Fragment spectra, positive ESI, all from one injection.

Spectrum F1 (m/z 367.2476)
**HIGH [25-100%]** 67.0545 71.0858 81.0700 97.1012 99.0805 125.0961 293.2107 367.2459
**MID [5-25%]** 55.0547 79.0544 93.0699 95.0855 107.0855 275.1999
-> The ion is C21H35O5+. Eluted at 332 s.
Fragment ions: 367.2459 precursor; 293.2107 C18H29O3+; 275.1999 C18H27O2+; 125.0961 C8H13O+; 107.0855 C8H11+; 99.0805 C6H11O+; 97.1012 C7H13+; 95.0855 C7H11+; 93.0699 C7H9+; 81.0700 C6H9+; 79.0544 C6H7+; 71.0858 C5H11+; 67.0545 C5H7+; 55.0547 C4H7+

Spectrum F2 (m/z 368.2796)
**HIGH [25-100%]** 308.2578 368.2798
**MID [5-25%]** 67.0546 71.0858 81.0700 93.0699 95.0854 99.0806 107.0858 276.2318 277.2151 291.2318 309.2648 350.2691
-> The ion is C21H38NO4+. Eluted at 286 s.
Fragment ions: 368.2798 precursor; 350.2691 C21H36NO3+; 308.2578 C19H34NO2+; 291.2318 C19H31O2+; 276.2318 C18H30NO+; 107.0858 C8H11+; 99.0806 C6H11O+; 95.0854 C7H11+; 93.0699 C7H9+; 81.0700 C6H9+; 71.0858 C5H11+; 67.0546 C5H7+

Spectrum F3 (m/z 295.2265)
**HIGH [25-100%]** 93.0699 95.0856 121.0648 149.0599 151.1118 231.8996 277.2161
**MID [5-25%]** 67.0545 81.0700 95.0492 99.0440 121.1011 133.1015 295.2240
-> The ion is C18H31O3+. Eluted at 323 s.
Fragment ions: 295.2240 precursor; 277.2161 C18H29O2+; 151.1118 C10H15O+; 149.0599 C9H9O2+; 133.1015 C10H13+; 121.1011 C9H13+; 121.0648 C8H9O+; 99.0440 C5H7O2+; 95.0856 C7H11+; 95.0492 C6H7O+; 93.0699 C7H9+; 81.0700 C6H9+; 67.0545 C5H7+

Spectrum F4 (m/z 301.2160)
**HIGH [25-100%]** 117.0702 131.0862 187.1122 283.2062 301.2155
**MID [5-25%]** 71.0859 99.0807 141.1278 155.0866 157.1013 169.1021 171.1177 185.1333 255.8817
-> The ion is C20H29O2+. Eluted at 342 s.
Fragment ions: 301.2155 precursor; 283.2062 C20H27O+; 187.1122 C13H15O+; 185.1333 C14H17+; 171.1177 C13H15+; 169.1021 C13H13+; 157.1013 C12H13+; 141.1278 C9H17O+; 131.0862 C10H11+; 117.0702 C9H9+; 99.0807 C6H11O+; 71.0859 C5H11+

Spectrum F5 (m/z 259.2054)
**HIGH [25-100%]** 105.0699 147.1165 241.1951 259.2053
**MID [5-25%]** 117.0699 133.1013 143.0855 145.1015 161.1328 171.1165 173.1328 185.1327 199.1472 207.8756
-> The ion is C18H27O+. Likely class: Fatty Acyls. Eluted at 335 s.
Fragment ions: 259.2053 precursor; 241.1951 C18H25+; 199.1472 C15H19+; 185.1327 C14H17+; 173.1328 C13H17+; 171.1165 C13H15+; 161.1328 C12H17+; 147.1165 C11H15+; 145.1015 C11H13+; 143.0855 C11H11+; 133.1013 C10H13+; 117.0699 C9H9+; 105.0699 C8H9+

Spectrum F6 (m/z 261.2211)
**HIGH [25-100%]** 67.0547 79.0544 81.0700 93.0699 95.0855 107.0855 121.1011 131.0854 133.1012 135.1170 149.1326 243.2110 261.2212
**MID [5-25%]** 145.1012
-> The ion is C18H29O+. Eluted at 351 s.
Fragment ions: 261.2212 precursor; 243.2110 C18H27+; 149.1326 C11H17+; 145.1012 C11H13+; 135.1170 C10H15+; 133.1012 C10H13+; 131.0854 C10H11+; 121.1011 C9H13+; 107.0855 C8H11+; 95.0855 C7H11+; 93.0699 C7H9+; 81.0700 C6H9+; 79.0544 C6H7+; 67.0547 C5H7+

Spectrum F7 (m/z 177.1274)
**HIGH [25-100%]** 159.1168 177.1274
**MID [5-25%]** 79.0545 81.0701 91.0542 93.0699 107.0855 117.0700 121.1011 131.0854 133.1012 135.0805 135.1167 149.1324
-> The ion is C12H17O+. Eluted at 307 s.
Fragment ions: 177.1274 precursor; 159.1168 C12H15+; 149.1324 C11H17+; 135.1167 C10H15+; 135.0805 C9H11O+; 133.1012 C10H13+; 131.0854 C10H11+; 121.1011 C9H13+; 117.0700 C9H9+; 107.0855 C8H11+; 93.0699 C7H9+; 91.0542 C7H7+; 81.0701 C6H9+; 79.0545 C6H7+

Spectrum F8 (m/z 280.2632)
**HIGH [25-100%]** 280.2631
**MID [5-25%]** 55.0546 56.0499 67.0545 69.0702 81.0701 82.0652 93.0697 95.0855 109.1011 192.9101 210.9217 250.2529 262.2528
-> The ion is C18H34NO+. Eluted at 327 s.
Fragment ions: 280.2631 precursor; 262.2528 C18H32N+; 250.2529 C17H32N+; 109.1011 C8H13+; 95.0855 C7H11+; 93.0697 C7H9+; 82.0652 C5H8N+; 81.0701 C6H9+; 69.0702 C5H9+; 67.0545 C5H7+; 56.0499 C3H6N+; 55.0546 C4H7+

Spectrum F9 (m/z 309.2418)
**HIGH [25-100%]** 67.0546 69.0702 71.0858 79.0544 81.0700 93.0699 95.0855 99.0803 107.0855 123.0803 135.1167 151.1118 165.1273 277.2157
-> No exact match. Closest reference: FA 18:3;O ([M+H]+ 295.2268), shifted by +14.0157 (+CH2). Ion C19H33O3+, neutral C19H32O3. Probably one more CH2 (methylated form or homolog); the site is not known. The link is tentative. Eluted at 306 s.
Fragment ions: 277.2157 C18H29O2+; 165.1273 C11H17O+; 151.1118 C10H15O+; 135.1167 C10H15+; 123.0803 C8H11O+; 107.0855 C8H11+; 99.0803 C6H11O+; 95.0855 C7H11+; 93.0699 C7H9+; 81.0700 C6H9+; 79.0544 C6H7+; 71.0858 C5H11+; 69.0702 C5H9+; 67.0546 C5H7+

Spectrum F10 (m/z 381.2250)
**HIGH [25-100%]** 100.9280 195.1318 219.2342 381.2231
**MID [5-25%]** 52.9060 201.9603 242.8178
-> No annotation. Eluted at 342 s.

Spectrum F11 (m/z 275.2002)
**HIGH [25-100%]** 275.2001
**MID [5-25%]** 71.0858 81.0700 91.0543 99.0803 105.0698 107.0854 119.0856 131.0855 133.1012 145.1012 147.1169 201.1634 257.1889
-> The ion is C18H27O2+. Eluted at 360 s.
Fragment ions: 275.2001 precursor; 201.1634 C15H21+; 147.1169 C11H15+; 145.1012 C11H13+; 133.1012 C10H13+; 131.0855 C10H11+; 119.0856 C9H11+; 107.0854 C8H11+; 105.0698 C8H9+; 99.0803 C6H11O+; 91.0543 C7H7+; 81.0700 C6H9+; 71.0858 C5H11+

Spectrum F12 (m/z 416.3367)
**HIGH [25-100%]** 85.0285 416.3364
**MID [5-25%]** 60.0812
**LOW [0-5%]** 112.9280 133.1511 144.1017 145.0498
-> [M+H]+ of CAR 16:0;O, C23H45NO5 (rule-based lipid annotation). Eluted at 354 s.
Fragment ions: 416.3364 precursor; 145.0498 C6H9O4+; 85.0285 C4H5O2+; 60.0812 C3H10N+

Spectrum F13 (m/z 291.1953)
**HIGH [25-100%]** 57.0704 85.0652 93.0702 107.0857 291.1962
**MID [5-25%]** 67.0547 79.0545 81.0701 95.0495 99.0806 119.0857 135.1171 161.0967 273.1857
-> The ion is C18H27O3+. Eluted at 336 s.
Fragment ions: 291.1962 precursor; 273.1857 C18H25O2+; 161.0967 C11H13O+; 135.1171 C10H15+; 119.0857 C9H11+; 107.0857 C8H11+; 99.0806 C6H11O+; 95.0495 C6H7O+; 93.0702 C7H9+; 85.0652 C5H9O+; 81.0701 C6H9+; 79.0545 C6H7+; 67.0547 C5H7+; 57.0704 C4H9+

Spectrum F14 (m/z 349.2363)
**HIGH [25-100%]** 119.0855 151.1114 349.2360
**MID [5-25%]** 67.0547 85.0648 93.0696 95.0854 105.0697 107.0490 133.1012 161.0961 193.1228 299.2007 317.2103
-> The ion is C21H33O4+. Eluted at 345 s.
Fragment ions: 349.2360 precursor; 317.2103 C20H29O3+; 299.2007 C20H27O2+; 193.1228 C12H17O2+; 161.0961 C11H13O+; 151.1114 C10H15O+; 133.1012 C10H13+; 119.0855 C9H11+; 107.0490 C7H7O+; 105.0697 C8H9+; 95.0854 C7H11+; 93.0696 C7H9+; 85.0648 C5H9O+; 67.0547 C5H7+

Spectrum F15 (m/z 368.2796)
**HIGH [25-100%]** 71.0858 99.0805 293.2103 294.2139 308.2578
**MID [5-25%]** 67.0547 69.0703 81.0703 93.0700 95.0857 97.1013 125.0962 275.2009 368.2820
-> The ion is C21H38NO4+. Eluted at 330 s.
Fragment ions: 368.2820 precursor; 308.2578 C19H34NO2+; 293.2103 C18H29O3+; 275.2009 C18H27O2+; 125.0962 C8H13O+; 99.0805 C6H11O+; 97.1013 C7H13+; 95.0857 C7H11+; 93.0700 C7H9+; 81.0703 C6H9+; 71.0858 C5H11+; 69.0703 C5H9+; 67.0547 C5H7+

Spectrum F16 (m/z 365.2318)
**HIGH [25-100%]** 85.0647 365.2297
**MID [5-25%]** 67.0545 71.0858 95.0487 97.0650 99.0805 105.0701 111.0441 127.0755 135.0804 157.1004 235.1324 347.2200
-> Not annotated. Eluted at 352 s.

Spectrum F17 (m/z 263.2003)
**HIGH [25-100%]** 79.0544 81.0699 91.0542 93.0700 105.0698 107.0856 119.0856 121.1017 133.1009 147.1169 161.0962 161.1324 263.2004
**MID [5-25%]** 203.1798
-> The ion is C17H27O2+. Eluted at 346 s.
Fragment ions: 263.2004 precursor; 203.1798 C15H23+; 161.1324 C12H17+; 161.0962 C11H13O+; 147.1169 C11H15+; 133.1009 C10H13+; 121.1017 C9H13+; 119.0856 C9H11+; 107.0856 C8H11+; 105.0698 C8H9+; 93.0700 C7H9+; 91.0542 C7H7+; 81.0699 C6H9+; 79.0544 C6H7+

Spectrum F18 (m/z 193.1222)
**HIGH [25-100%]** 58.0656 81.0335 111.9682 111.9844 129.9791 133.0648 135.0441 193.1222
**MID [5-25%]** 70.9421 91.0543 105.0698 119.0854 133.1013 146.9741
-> The ion is C12H17O2+. Eluted at 281 s.
Candidates for C12H18O3 [M+H-H2O]+, with the chance of each: 2-furan-octanoic acid, O=C(O)CCCCCCCc1ccco1, p=0.46; Jasmonic acid, CCC=CCC1C(=O)CCC1CC(=O)O, p=0.05; other, p=0.49
Fragment ions: 193.1222 precursor; 135.0441 C8H7O2+; 133.1013 C10H13+; 133.0648 C9H9O+; 119.0854 C9H11+; 105.0698 C8H9+; 91.0543 C7H7+; 81.0335 C5H5O+

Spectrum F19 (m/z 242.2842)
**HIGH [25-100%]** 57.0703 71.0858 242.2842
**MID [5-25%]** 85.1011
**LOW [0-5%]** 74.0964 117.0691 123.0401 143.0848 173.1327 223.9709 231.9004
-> The ion is C16H36N+. Likely class: Organonitrogen compounds. Eluted at 336 s.
Fragment ions: 242.2842 precursor; 85.1011 C6H13+; 74.0964 C4H12N+; 71.0858 C5H11+; 57.0703 C4H9+

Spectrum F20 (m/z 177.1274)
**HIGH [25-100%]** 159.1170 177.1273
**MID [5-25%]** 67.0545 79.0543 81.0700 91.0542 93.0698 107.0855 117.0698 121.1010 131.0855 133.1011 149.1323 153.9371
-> The ion is C12H17O+. Eluted at 343 s.
Fragment ions: 177.1273 precursor; 159.1170 C12H15+; 149.1323 C11H17+; 133.1011 C10H13+; 131.0855 C10H11+; 121.1010 C9H13+; 117.0698 C9H9+; 107.0855 C8H11+; 93.0698 C7H9+; 91.0542 C7H7+; 81.0700 C6H9+; 79.0543 C6H7+; 67.0545 C5H7+

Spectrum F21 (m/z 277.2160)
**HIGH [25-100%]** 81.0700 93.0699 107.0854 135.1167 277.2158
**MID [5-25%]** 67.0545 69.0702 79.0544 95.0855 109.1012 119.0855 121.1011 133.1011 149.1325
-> The ion is C18H29O2+. Eluted at 343 s.
Fragment ions: 277.2158 precursor; 149.1325 C11H17+; 135.1167 C10H15+; 133.1011 C10H13+; 121.1011 C9H13+; 119.0855 C9H11+; 109.1012 C8H13+; 107.0854 C8H11+; 95.0855 C7H11+; 93.0699 C7H9+; 81.0700 C6H9+; 79.0544 C6H7+; 69.0702 C5H9+; 67.0545 C5H7+

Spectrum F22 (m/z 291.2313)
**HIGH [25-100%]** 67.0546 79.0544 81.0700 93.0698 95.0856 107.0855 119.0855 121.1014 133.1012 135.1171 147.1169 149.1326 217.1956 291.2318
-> The ion is C19H31O2+. Eluted at 347 s.
Fragment ions: 291.2318 precursor; 217.1956 C16H25+; 149.1326 C11H17+; 147.1169 C11H15+; 135.1171 C10H15+; 133.1012 C10H13+; 121.1014 C9H13+; 119.0855 C9H11+; 107.0855 C8H11+; 95.0856 C7H11+; 93.0698 C7H9+; 81.0700 C6H9+; 79.0544 C6H7+; 67.0546 C5H7+

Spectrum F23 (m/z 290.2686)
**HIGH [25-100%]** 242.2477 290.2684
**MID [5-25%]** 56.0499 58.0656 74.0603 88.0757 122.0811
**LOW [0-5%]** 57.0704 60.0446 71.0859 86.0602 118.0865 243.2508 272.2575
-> The ion is C16H36NO3+. Eluted at 303 s.
Fragment ions: 290.2684 precursor; 242.2477 C15H32NO+; 122.0811 C4H12NO3+; 118.0865 C5H12NO2+; 88.0757 C4H10NO+; 74.0603 C3H8NO+; 71.0859 C5H11+; 58.0656 C3H8N+; 57.0704 C4H9+; 56.0499 C3H6N+

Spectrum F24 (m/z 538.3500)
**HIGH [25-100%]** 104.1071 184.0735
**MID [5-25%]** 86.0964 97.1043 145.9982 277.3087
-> Lipid LPC 18:1;O (C26H52NO8P, [M+H]+); chains and positions are not fixed. Eluted at 305 s.
Fragment ions: 184.0735 C5H15NO4P+; 104.1071 C5H14NO+; 86.0964 C5H12N+

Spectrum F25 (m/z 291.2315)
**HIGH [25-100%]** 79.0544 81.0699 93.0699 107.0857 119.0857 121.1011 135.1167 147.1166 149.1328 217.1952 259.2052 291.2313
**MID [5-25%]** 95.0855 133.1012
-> The ion is C19H31O2+. Eluted at 306 s.
Fragment ions: 291.2313 precursor; 259.2052 C18H27O+; 217.1952 C16H25+; 149.1328 C11H17+; 147.1166 C11H15+; 135.1167 C10H15+; 133.1012 C10H13+; 121.1011 C9H13+; 119.0857 C9H11+; 107.0857 C8H11+; 95.0855 C7H11+; 93.0699 C7H9+; 81.0699 C6H9+; 79.0544 C6H7+

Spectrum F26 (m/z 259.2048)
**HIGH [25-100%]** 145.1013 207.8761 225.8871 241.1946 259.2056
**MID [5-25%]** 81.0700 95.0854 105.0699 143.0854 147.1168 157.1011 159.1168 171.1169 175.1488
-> The ion is C18H27O+. Co-elutes with F25, which gives this ion as a fragment: possibly formed in the source. Eluted at 305 s.
Fragment ions: 259.2056 precursor; 241.1946 C18H25+; 175.1488 C13H19+; 171.1169 C13H15+; 159.1168 C12H15+; 157.1011 C12H13+; 147.1168 C11H15+; 145.1013 C11H13+; 143.0854 C11H11+; 105.0699 C8H9+; 95.0854 C7H11+; 81.0700 C6H9+

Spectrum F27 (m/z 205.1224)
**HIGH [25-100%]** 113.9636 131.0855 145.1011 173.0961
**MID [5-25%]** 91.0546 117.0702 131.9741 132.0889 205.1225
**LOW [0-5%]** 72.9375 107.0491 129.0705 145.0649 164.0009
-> The ion is C13H17O2+. Eluted at 308 s.
Fragment ions: 205.1225 precursor; 173.0961 C12H13O+; 145.1011 C11H13+; 131.0855 C10H11+; 117.0702 C9H9+; 91.0546 C7H7+

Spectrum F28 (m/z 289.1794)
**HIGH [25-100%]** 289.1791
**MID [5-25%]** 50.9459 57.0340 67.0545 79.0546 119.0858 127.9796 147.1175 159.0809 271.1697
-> The ion is C18H25O3+. Eluted at 294 s.
Fragment ions: 289.1791 precursor; 271.1697 C18H23O2+; 159.0809 C11H11O+; 147.1175 C11H15+; 119.0858 C9H11+; 79.0546 C6H7+; 67.0545 C5H7+; 57.0340 C3H5O+

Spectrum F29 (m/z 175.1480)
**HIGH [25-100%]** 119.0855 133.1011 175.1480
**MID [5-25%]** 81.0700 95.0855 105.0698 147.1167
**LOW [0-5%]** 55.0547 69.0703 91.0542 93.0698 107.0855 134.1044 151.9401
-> The ion is C13H19+. Eluted at 312 s.
Candidates for C13H20O [M+H-H2O]+, with the chance of each: 2,5,5-trimethyl-1,3,6,7-tetrahydronaphthalen-2-ol, CC1(O)CC=C2C(=CCCC2(C)C)C1, p=0.12; CC1=CC2=CC(O)CC(C)(C)C2CC1 (in silico), p=0.03; other, p=0.85
Fragment ions: 175.1480 precursor; 147.1167 C11H15+; 133.1011 C10H13+; 119.0855 C9H11+; 107.0855 C8H11+; 105.0698 C8H9+; 95.0855 C7H11+; 93.0698 C7H9+; 91.0542 C7H7+; 81.0700 C6H9+; 69.0703 C5H9+; 55.0547 C4H7+

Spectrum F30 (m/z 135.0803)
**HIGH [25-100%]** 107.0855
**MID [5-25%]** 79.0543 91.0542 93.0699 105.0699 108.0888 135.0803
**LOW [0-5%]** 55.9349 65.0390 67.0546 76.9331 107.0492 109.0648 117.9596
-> Ion C9H11O+, likely [M+H]+ of C9H10O; structure open. Eluted at 332 s.
Candidates for C9H10O [M+H]+, with the chance of each: 3,4-Dimethylbenzaldehyde, Cc1ccc(C=O)cc1C, p=0.15; 2,4-Dimethylbenzaldehyde, Cc1ccc(C=O)c(C)c1, p=0.07; 3,5-Dimethylbenzaldehyde, Cc1cc(C)cc(C=O)c1, p=0.04; other, p=0.74
Fragment ions: 135.0803 precursor; 107.0855 C8H11+; 105.0699 C8H9+; 93.0699 C7H9+; 91.0542 C7H7+; 79.0543 C6H7+

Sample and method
Organism or sample type: Mus musculus
MS platform: Q Exactive
Method: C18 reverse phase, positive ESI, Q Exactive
Sex: female
Extract: methanol-water (1:1)
Project: ABX 3D Mouse Plates 17-21
MassIVE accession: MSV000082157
